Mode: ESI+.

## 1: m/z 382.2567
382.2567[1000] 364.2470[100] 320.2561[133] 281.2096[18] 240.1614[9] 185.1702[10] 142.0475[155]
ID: Ion C19H37NNaO5+, likely [M+Na]+ of C19H37NO5; structure open. Class: Carboxylic acids and derivatives. Confidence 1.00. Eluted at 4.3 min.
Assigned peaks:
- 142.0475: C4H9NNaO3+
- 281.2096: C15H30NaO3+ loss of C4H7NO2
- 320.2561: C18H35NNaO2+ loss of CH2O3
- 364.2470: C19H35NNaO4+ loss of H2O
- 382.2567: precursor
Candidates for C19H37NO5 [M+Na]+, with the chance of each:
- CCCCCCCCCCCCC(O)CC(=O)NC(C(=O)O)C(C)O (in silico) (0.14)
- none of these (0.86)

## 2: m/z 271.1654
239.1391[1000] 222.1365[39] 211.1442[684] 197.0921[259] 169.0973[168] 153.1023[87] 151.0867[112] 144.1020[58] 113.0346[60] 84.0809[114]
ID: Ion C13H23N2O4+, likely [M+H]+ of C13H22N2O4; structure open. Class: Carboxylic acids and derivatives. Confidence 0.91. Eluted at 4.3 min.
Assigned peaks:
- 84.0809: C5H10N+ loss of C8H13NO4
- 113.0346: C4H5N2O2+ loss of C9H18O2
- 144.1020: C7H14NO2+ loss of C6H9NO2
- 151.0867: C8H11N2O+ loss of C5H12O3
- 153.1023: C8H13N2O+ loss of C5H10O3
- 169.0973: C8H13N2O2+ loss of C5H10O2
- 197.0921: C9H13N2O3+ loss of C4H10O
- 211.1442: C11H19N2O2+ loss of C2H4O2
- 239.1391: C12H19N2O3+ loss of CH4O

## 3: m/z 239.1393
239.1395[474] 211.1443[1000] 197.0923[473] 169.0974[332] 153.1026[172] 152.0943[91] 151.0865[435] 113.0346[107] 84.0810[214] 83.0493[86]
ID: The ion is C12H19N2O3+. Confidence 0.96. Eluted at 4.3 min.
Assigned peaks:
- 83.0493: C5H7O+ loss of C7H12N2O2
- 84.0810: C5H10N+ loss of C7H9NO3
- 113.0346: C4H5N2O2+ loss of C8H14O
- 151.0865: C8H11N2O+ loss of C4H8O2
- 153.1026: C8H13N2O+ loss of C4H6O2
- 169.0974: C8H13N2O2+ loss of C4H6O
- 197.0923: C9H13N2O3+ loss of C3H6
- 211.1443: C11H19N2O2+ loss of CO
- 239.1395: precursor

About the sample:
The study covers: Pseudomonas, Bacillus
Mass spectrometer: Q Exactive
Time: 72 hours
Project: Pseud Bac timecourse
Repository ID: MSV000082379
